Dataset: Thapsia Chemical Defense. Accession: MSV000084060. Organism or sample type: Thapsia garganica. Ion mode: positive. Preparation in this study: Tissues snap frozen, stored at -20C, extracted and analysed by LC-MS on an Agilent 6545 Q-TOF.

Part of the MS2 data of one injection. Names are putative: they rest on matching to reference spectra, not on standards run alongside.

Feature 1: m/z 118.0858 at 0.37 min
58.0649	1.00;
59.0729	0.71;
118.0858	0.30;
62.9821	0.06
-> Ion formula C5H12NO2+; adduct and structure open.
Assigned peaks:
  58.0649: C3H8N+ (loss of C2H4O2)
  118.0858: C5H12NO2+ (precursor)

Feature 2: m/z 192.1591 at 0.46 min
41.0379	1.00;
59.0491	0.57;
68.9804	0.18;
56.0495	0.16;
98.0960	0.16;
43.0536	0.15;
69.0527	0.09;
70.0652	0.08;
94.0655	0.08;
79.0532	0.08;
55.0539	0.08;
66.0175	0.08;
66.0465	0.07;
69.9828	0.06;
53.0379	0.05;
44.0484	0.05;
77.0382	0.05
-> Likely formula C9H21NO3 ([M+H]+, ion C9H22NO3+).
Assigned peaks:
  41.0379: C3H5+
  43.0536: C3H7+
  44.0484: C2H6N+
  53.0379: C4H5+
  55.0539: C4H7+
  56.0495: C3H6N+
  59.0491: C3H7O+
  70.0652: C4H8N+
  77.0382: C6H5+
  79.0532: C6H7+
  94.0655: C6H8N+ (loss of C3H14O3)
  98.0960: C6H12N+ (loss of C3H10O3)
Ranked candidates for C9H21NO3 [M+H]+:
  Triisopropanolamine, CC(O)CN(CC(C)O)CC(C)O (21%)
  not listed (79%)

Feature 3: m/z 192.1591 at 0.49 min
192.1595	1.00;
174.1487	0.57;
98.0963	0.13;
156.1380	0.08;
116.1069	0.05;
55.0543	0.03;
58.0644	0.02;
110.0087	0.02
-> Triisopropanolamine, C9H21NO3, [M+H]+, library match (level 2). SMILES CC(O)CN(CC(C)O)CC(C)O Isomers are not excluded.
Assigned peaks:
  98.0963: C6H12N+ (loss of C3H10O3)
  116.1069: C6H14NO+ (loss of C3H8O2)
  156.1380: C9H18NO+ (loss of 2 H2O)
  174.1487: C9H20NO2+ (loss of H2O)
  192.1595: C9H22NO3+ (precursor)

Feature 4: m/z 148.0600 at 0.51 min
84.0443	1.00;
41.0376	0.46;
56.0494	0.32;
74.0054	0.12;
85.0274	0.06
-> glutamic acid, NC(CCC(=O)O)C(=O)O; C5H9NO4, [M+H]+. No standard was run.
Assigned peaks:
  41.0376: C3H5+
  56.0494: C3H6N+ (loss of C2H4O4)
  84.0443: C4H6NO+ (loss of CH2O2 + H2O)
  85.0274: C4H5O2+ (loss of CH5NO2)
Ranked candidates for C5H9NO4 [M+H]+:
  glutamic acid, NC(CCC(=O)O)C(=O)O (92%)
  not listed (8%)

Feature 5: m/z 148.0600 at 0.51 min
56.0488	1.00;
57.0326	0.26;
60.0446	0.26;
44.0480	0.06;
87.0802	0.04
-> Ion formula C5H10NO4+; adduct and structure open. Class: Carboxylic acids and derivatives.
Assigned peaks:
  56.0488: C3H6N+ (loss of C2H4O4)
  57.0326: C3H5O+ (loss of C2H5NO3)
  60.0446: C2H6NO+ (loss of C3H4O3)

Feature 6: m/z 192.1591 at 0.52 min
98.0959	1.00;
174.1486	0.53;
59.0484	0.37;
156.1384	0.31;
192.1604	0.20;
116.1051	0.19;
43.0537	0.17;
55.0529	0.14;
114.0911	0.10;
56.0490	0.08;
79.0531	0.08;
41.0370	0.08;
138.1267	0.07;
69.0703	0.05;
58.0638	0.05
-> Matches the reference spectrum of Triisopropanolamine. Formula C9H21NO3, ion [M+H]+, structure CC(O)CN(CC(C)O)CC(C)O.
Assigned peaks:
  43.0537: C3H7+
  56.0490: C3H6N+
  58.0638: C3H8N+
  59.0484: C3H7O+
  69.0703: C5H9+
  79.0531: C6H7+
  98.0959: C6H12N+ (loss of C3H10O3)
  114.0911: C6H12NO+ (loss of C3H10O2)
  138.1267: C9H16N+ (loss of 3 H2O)
  156.1384: C9H18NO+ (loss of 2 H2O)
  174.1486: C9H20NO2+ (loss of H2O)
  192.1604: C9H22NO3+ (precursor)

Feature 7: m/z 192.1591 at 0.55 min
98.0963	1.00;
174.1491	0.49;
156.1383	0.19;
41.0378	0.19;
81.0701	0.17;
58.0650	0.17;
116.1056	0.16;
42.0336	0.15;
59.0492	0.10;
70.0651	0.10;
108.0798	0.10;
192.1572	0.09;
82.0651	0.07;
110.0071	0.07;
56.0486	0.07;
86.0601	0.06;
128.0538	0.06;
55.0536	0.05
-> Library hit: Triisopropanolamine; C9H21NO3; [M+H]+; C(C)(O)CN(CC(C)O)CC(C)O. Regioisomers cannot be ruled out by MS2.
Assigned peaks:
  41.0378: C3H5+
  42.0336: C2H4N+
  55.0536: C4H7+
  56.0486: C3H6N+
  58.0650: C3H8N+
  59.0492: C3H7O+
  70.0651: C4H8N+
  81.0701: C6H9+
  82.0651: C5H8N+
  98.0963: C6H12N+ (loss of C3H10O3)
  108.0798: C7H10N+ (loss of C2H12O3)
  116.1056: C6H14NO+ (loss of C3H8O2)
  156.1383: C9H18NO+ (loss of 2 H2O)
  174.1491: C9H20NO2+ (loss of H2O)
  192.1572: C9H22NO3+ (precursor)

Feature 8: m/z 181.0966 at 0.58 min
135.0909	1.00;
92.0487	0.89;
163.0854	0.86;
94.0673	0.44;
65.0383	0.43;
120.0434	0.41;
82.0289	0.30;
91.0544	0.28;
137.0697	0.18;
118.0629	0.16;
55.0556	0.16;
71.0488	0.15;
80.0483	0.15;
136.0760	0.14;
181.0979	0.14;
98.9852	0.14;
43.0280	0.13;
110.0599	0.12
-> Ion formula C9H13N2O2+; adduct and structure open.
Assigned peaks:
  65.0383: C5H5+
  71.0488: C4H7O+
  80.0483: C5H6N+
  82.0289: C4H4NO+ (loss of C5H9NO)
  91.0544: C7H7+ (loss of C2H6N2O2)
  92.0487: C6H6N+ (loss of C3H7NO2)
  110.0599: C6H8NO+ (loss of C3H5NO)
  120.0434: C7H6NO+ (loss of C2H7NO)
  135.0909: C8H11N2+ (loss of CH2O2)
  136.0760: C8H10NO+ (loss of CH3NO)
  137.0697: C7H9N2O+ (loss of C2H4O)
  163.0854: C9H11N2O+ (loss of H2O)
  181.0979: C9H13N2O2+ (precursor)

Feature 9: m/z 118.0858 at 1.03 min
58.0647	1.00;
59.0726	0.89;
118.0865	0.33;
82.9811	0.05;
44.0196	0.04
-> Ion formula C5H12NO2+; adduct and structure open.
Assigned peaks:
  58.0647: C3H8N+ (loss of C2H4O2)
  118.0865: C5H12NO2+ (precursor)

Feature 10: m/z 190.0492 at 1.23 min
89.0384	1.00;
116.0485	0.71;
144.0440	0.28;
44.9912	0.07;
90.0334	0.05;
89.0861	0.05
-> Kynurenic acid, C10H7NO3, [M+H]+, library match (level 2). SMILES O=C(O)c1cc(=O)c2ccccc2[nH]1.
Assigned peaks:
  89.0384: C7H5+
  90.0334: C6H4N+
  116.0485: C8H6N+ (loss of C2H2O3)
  144.0440: C9H6NO+ (loss of CH2O2)

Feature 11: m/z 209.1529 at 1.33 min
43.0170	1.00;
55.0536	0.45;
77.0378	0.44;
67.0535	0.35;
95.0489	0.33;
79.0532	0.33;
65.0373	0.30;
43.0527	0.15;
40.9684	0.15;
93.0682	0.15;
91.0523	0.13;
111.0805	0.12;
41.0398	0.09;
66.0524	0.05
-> Likely formula C13H20O2 ([M+H]+, ion C13H21O2+).
Assigned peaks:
  43.0170: C2H3O+
  55.0536: C4H7+
  65.0373: C5H5+
  67.0535: C5H7+
  77.0378: C6H5+
  79.0532: C6H7+
  95.0489: C6H7O+
  111.0805: C7H11O+ (loss of C6H10O)

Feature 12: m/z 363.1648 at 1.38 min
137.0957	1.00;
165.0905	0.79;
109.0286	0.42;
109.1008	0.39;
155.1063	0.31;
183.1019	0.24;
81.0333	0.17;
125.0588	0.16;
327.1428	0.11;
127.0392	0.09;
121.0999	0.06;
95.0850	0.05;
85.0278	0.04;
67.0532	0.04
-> Ion formula C16H27O9+; adduct and structure open.
Assigned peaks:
  67.0532: C5H7+
  81.0333: C5H5O+
  85.0278: C4H5O2+
  95.0850: C7H11+
  109.0286: C6H5O2+
  109.1008: C8H13+
  121.0999: C9H13+
  125.0588: C7H9O2+
  127.0392: C6H7O3+
  137.0957: C9H13O+
  155.1063: C9H15O2+
  165.0905: C10H13O2+
  183.1019: C10H15O3+
  327.1428: C16H23O7+ (loss of 2 H2O)

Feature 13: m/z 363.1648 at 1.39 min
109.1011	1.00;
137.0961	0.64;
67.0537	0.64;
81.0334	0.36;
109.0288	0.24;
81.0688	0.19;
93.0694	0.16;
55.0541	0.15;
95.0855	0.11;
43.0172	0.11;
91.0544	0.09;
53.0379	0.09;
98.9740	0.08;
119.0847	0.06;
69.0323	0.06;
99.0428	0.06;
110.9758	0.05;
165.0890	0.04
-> Likely formula C16H26O9 ([M+H]+, ion C16H27O9+).
Assigned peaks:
  43.0172: C2H3O+
  53.0379: C4H5+
  55.0541: C4H7+
  67.0537: C5H7+
  69.0323: C4H5O+
  81.0334: C5H5O+
  81.0688: C6H9+
  91.0544: C7H7+
  93.0694: C7H9+
  95.0855: C7H11+
  99.0428: C5H7O2+
  109.0288: C6H5O2+
  109.1011: C8H13+
  119.0847: C9H11+
  137.0961: C9H13O+

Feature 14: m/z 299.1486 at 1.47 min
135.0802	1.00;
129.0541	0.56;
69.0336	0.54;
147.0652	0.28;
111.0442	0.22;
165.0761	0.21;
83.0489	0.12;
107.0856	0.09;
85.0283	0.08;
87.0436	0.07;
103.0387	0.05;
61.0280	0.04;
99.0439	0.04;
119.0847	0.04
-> Likely formula C15H22O6 ([M+H]+, ion C15H23O6+).
Assigned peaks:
  61.0280: C2H5O2+
  69.0336: C4H5O+
  83.0489: C5H7O+
  85.0283: C4H5O2+
  87.0436: C4H7O2+
  99.0439: C5H7O2+
  103.0387: C4H7O3+
  107.0856: C8H11+
  111.0442: C6H7O2+
  119.0847: C9H11+
  129.0541: C6H9O3+
  135.0802: C9H11O+
  147.0652: C6H11O4+
  165.0761: C6H13O5+
Ranked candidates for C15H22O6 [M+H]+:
  Cc1ccc(C2OCC(O)C(C(O)C(O)CO)O2)cc1C (14%)
  Cc1ccc(C2OC(CO)C(O)C(C(O)CO)O2)cc1C (11%)
  Cc1ccc(C2OCC(O)C(C(O)C(O)CO)O2)c(C)c1 (5%)
  not listed (70%)

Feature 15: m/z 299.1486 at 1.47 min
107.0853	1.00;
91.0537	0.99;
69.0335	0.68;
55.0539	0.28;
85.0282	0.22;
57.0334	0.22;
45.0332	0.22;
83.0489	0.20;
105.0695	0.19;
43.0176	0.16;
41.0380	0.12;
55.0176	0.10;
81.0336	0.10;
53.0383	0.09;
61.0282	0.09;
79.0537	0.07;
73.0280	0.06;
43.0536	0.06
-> Likely formula C15H22O6 ([M+H]+, ion C15H23O6+).
Assigned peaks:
  41.0380: C3H5+
  43.0176: C2H3O+
  43.0536: C3H7+
  45.0332: C2H5O+
  53.0383: C4H5+
  55.0176: C3H3O+
  55.0539: C4H7+
  57.0334: C3H5O+
  61.0282: C2H5O2+
  69.0335: C4H5O+
  73.0280: C3H5O2+
  79.0537: C6H7+
  81.0336: C5H5O+
  83.0489: C5H7O+
  85.0282: C4H5O2+
  91.0537: C7H7+
  105.0695: C8H9+
  107.0853: C8H11+

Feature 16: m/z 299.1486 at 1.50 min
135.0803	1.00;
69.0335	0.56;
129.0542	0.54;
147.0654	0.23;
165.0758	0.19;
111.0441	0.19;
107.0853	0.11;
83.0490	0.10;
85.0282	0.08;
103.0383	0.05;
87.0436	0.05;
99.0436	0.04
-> Likely formula C15H22O6 ([M+H]+, ion C15H23O6+).
Assigned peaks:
  69.0335: C4H5O+
  83.0490: C5H7O+
  85.0282: C4H5O2+
  87.0436: C4H7O2+
  99.0436: C5H7O2+
  103.0383: C4H7O3+
  107.0853: C8H11+
  111.0441: C6H7O2+
  129.0542: C6H9O3+
  135.0803: C9H11O+
  147.0654: C6H11O4+
  165.0758: C6H13O5+
Ranked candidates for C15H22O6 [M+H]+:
  Cc1ccc(C2OCC(O)C(C(O)C(O)CO)O2)cc1C (14%)
  Cc1ccc(C2OC(CO)C(O)C(C(O)CO)O2)cc1C (11%)
  Cc1ccc(C2OCC(O)C(C(O)C(O)CO)O2)c(C)c1 (5%)
  not listed (70%)

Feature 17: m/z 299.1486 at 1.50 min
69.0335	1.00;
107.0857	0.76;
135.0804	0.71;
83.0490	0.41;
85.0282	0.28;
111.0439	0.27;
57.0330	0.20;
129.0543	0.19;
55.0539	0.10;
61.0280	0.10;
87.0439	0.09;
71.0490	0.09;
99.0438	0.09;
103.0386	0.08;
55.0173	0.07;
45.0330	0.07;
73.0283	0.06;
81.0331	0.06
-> Likely formula C15H22O6 ([M+H]+, ion C15H23O6+).
Assigned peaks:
  45.0330: C2H5O+
  55.0173: C3H3O+
  55.0539: C4H7+
  57.0330: C3H5O+
  61.0280: C2H5O2+
  69.0335: C4H5O+
  71.0490: C4H7O+
  73.0283: C3H5O2+
  81.0331: C5H5O+
  83.0490: C5H7O+
  85.0282: C4H5O2+
  87.0439: C4H7O2+
  99.0438: C5H7O2+
  103.0386: C4H7O3+
  107.0857: C8H11+
  111.0439: C6H7O2+
  129.0543: C6H9O3+
  135.0804: C9H11O+
Ranked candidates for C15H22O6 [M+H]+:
  Cc1ccc(C2OCC(O)C(C(O)C(O)CO)O2)cc1C (14%)
  Cc1ccc(C2OC(CO)C(O)C(C(O)CO)O2)cc1C (11%)
  Cc1ccc(C2OCC(O)C(C(O)C(O)CO)O2)c(C)c1 (5%)
  not listed (70%)

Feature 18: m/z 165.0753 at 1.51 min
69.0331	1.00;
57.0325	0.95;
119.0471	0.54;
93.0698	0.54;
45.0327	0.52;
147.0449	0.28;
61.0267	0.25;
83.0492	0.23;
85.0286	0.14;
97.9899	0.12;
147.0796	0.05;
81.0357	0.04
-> Ion formula C6H13O5+; adduct and structure open.
Assigned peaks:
  45.0327: C2H5O+
  57.0325: C3H5O+
  69.0331: C4H5O+ (loss of C2H8O4)
  83.0492: C5H7O+ (loss of CH6O4)
  85.0286: C4H5O2+ (loss of C2H8O3)
Ranked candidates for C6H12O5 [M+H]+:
  2-methyloxane-2,3,4,5-tetrol, CC1(O)OCC(O)C(O)C1O (8%)
  Rhamnose, CC1OC(O)C(O)C(O)C1O (6%)
  2-[(1R)-1,2-dihydroxyethyl]oxolane-3,4-diol, OCC(O)C1OCC(O)C1O (6%)
  not listed (80%)

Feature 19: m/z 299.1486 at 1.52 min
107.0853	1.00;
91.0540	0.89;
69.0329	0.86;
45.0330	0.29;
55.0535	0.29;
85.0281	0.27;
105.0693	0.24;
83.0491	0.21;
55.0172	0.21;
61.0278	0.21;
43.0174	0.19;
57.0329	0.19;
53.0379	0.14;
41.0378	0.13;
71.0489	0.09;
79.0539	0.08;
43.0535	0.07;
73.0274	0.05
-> Likely formula C15H22O6 ([M+H]+, ion C15H23O6+).
Assigned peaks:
  41.0378: C3H5+
  43.0174: C2H3O+
  43.0535: C3H7+
  45.0330: C2H5O+
  53.0379: C4H5+
  55.0172: C3H3O+
  55.0535: C4H7+
  57.0329: C3H5O+
  61.0278: C2H5O2+
  69.0329: C4H5O+
  71.0489: C4H7O+
  73.0274: C3H5O2+
  79.0539: C6H7+
  83.0491: C5H7O+
  85.0281: C4H5O2+
  91.0540: C7H7+
  105.0693: C8H9+
  107.0853: C8H11+

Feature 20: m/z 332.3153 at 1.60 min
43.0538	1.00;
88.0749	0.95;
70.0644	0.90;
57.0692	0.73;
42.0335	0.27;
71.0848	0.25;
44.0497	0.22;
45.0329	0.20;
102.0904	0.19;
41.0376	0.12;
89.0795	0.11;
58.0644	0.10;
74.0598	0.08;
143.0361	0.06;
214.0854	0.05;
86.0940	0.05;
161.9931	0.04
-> Ion formula C19H42NO3+; adduct and structure open.
Assigned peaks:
  41.0376: C3H5+
  42.0335: C2H4N+
  43.0538: C3H7+
  44.0497: C2H6N+
  45.0329: C2H5O+
  57.0692: C4H9+
  58.0644: C3H8N+
  70.0644: C4H8N+
  71.0848: C5H11+
  74.0598: C3H8NO+
  88.0749: C4H10NO+
  102.0904: C5H12NO+
Ranked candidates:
  tris(2-hydroxyethyl)-tridecylazanium, CCCCCCCCCCCCC[N+](CCO)(CCO)CCO as [M]+ (30%)
  2-[3-dodecoxypropyl(2-hydroxyethyl)amino]ethanol, CCCCCCCCCCCCOCCCN(CCO)CCO as [M+H]+ (8%)
  not listed (62%)

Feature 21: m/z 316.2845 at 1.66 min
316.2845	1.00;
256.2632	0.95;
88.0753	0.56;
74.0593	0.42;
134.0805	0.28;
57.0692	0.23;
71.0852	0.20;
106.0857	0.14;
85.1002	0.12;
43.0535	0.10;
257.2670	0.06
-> Likely formula C18H37NO3 ([M+H]+, ion C18H38NO3+).
Assigned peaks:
  43.0535: C3H7+
  57.0692: C4H9+
  71.0852: C5H11+
  74.0593: C3H8NO+
  85.1002: C6H13+
  88.0753: C4H10NO+
  106.0857: C4H12NO2+
  134.0805: C5H12NO3+
  256.2632: C16H34NO+ (loss of C2H4O2)
  316.2845: C18H38NO3+ (precursor)

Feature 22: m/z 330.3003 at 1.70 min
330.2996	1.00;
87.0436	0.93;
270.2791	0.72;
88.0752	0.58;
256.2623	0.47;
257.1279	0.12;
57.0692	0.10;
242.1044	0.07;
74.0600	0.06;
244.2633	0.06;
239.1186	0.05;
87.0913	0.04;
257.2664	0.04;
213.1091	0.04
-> Ion formula C19H40NO3+; adduct and structure open.
Assigned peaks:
  57.0692: C4H9+
  74.0600: C3H8NO+
  87.0436: C4H7O2+
  88.0752: C4H10NO+
  244.2633: C15H34NO+ (loss of C4H6O2)
  256.2623: C16H34NO+ (loss of C3H6O2)
  270.2791: C17H36NO+ (loss of C2H4O2)
  330.2996: C19H40NO3+ (precursor)
Ranked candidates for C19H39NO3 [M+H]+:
  CCCCCCCCCCCCCN(CCO)CCOC(C)=O (in silico) (14%)
  not listed (86%)

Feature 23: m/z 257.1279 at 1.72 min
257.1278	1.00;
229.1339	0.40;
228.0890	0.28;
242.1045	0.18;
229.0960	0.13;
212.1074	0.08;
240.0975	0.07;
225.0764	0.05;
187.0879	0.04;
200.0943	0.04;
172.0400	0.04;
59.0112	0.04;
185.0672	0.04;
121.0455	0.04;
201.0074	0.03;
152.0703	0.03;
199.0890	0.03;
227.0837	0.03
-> Ion formula C15H17N2O2+; adduct and structure open.
Assigned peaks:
  152.0703: C8H10NO2+
  172.0400: C10H6NO2+ (loss of C5H11N)
  200.0943: C12H12N2O+•
  212.1074: C14H14NO+ (loss of CH3NO)
  225.0764: C14H11NO2+•
  228.0890: C13H12N2O2+•
  229.0960: C13H13N2O2+ (loss of C2H4)
  229.1339: C14H17N2O+ (loss of CO)
  242.1045: C14H14N2O2+•
  257.1278: C15H17N2O2+ (precursor)

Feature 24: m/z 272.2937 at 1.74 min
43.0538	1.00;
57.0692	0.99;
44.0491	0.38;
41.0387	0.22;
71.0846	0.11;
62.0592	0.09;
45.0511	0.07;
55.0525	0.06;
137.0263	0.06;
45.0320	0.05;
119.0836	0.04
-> Likely formula C17H37NO ([M+H]+, ion C17H38NO+).
Assigned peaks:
  41.0387: C3H5+
  43.0538: C3H7+
  44.0491: C2H6N+
  57.0692: C4H9+
  62.0592: C2H8NO+
  71.0846: C5H11+
Ranked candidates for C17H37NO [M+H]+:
  CCCCCCCCCCCCCC(C)NCCO (in silico) (10%)
  not listed (90%)

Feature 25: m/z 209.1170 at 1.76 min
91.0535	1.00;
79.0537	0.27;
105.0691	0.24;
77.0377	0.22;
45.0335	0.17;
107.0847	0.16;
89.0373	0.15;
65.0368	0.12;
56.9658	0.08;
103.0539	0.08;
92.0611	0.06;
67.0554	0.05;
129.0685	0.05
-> Likely formula C12H16O3 ([M+H]+, ion C12H17O3+).
Assigned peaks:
  45.0335: C2H5O+
  77.0377: C6H5+
  79.0537: C6H7+
  89.0373: C7H5+
  91.0535: C7H7+
  103.0539: C8H7+
  105.0691: C8H9+
  107.0847: C8H11+
  129.0685: C10H9+ (loss of C2H8O3)

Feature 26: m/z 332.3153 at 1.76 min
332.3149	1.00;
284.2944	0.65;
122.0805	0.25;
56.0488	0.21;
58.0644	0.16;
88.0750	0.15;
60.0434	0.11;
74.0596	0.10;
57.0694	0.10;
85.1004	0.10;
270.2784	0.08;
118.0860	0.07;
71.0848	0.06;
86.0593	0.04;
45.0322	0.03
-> Ion formula C19H42NO3+; adduct and structure open.
Assigned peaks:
  56.0488: C3H6N+
  57.0694: C4H9+
  58.0644: C3H8N+
  60.0434: C2H6NO+
  71.0848: C5H11+
  74.0596: C3H8NO+
  85.1004: C6H13+
  86.0593: C4H8NO+
  88.0750: C4H10NO+
  118.0860: C5H12NO2+
  122.0805: C4H12NO3+
  270.2784: C17H36NO+ (loss of C2H6O2)
  284.2944: C18H38NO+ (loss of CH4O2)
  332.3149: C19H42NO3+ (precursor)
Ranked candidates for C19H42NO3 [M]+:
  CCCCCCCCCCCCCCC[N+](O)(CCO)CCO (in silico) (14%)
  not listed (86%)

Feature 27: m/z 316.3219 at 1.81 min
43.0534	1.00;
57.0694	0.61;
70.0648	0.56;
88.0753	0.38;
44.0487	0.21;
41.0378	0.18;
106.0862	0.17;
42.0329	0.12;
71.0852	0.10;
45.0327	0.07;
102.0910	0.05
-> Likely formula C19H41NO2 ([M+H]+, ion C19H42NO2+).
Assigned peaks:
  41.0378: C3H5+
  42.0329: C2H4N+
  43.0534: C3H7+
  44.0487: C2H6N+
  45.0327: C2H5O+
  57.0694: C4H9+
  70.0648: C4H8N+
  71.0852: C5H11+
  88.0753: C4H10NO+
  102.0910: C5H12NO+
  106.0862: C4H12NO2+
Ranked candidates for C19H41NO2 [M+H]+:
  2-[2-hydroxyethyl(pentadecyl)amino]ethanol, CCCCCCCCCCCCCCCN(CCO)CCO (44%)
  2-[2-hydroxyethyl(13-methyltetradecyl)amino]ethanol, CC(C)CCCCCCCCCCCCN(CCO)CCO (4%)
  not listed (52%)

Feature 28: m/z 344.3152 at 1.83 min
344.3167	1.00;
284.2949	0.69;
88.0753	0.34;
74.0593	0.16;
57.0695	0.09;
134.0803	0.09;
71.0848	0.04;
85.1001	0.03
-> Likely formula C20H41NO3 ([M+H]+, ion C20H42NO3+).
Assigned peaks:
  57.0695: C4H9+
  71.0848: C5H11+
  74.0593: C3H8NO+
  85.1001: C6H13+
  88.0753: C4H10NO+
  134.0803: C5H12NO3+
  284.2949: C18H38NO+ (loss of C2H4O2)
  344.3167: C20H42NO3+ (precursor)

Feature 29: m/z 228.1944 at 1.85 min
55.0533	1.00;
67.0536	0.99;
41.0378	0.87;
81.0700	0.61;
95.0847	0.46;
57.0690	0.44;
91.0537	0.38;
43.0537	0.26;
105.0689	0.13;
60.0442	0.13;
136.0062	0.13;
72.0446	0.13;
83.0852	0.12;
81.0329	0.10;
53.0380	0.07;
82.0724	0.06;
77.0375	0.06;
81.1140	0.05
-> Likely formula C13H25NO2 ([M+H]+, ion C13H26NO2+).
Assigned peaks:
  41.0378: C3H5+
  43.0537: C3H7+
  53.0380: C4H5+
  55.0533: C4H7+
  57.0690: C4H9+
  60.0442: C2H6NO+
  67.0536: C5H7+
  72.0446: C3H6NO+
  77.0375: C6H5+
  81.0329: C5H5O+
  81.0700: C6H9+
  83.0852: C6H11+
  91.0537: C7H7+
  95.0847: C7H11+
  105.0689: C8H9+
Ranked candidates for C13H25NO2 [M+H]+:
  13-oxotridecanamide, NC(=O)CCCCCCCCCCCC=O (10%)
  12-oxotridecanamide, CC(=O)CCCCCCCCCCC(N)=O (6%)
  not listed (84%)
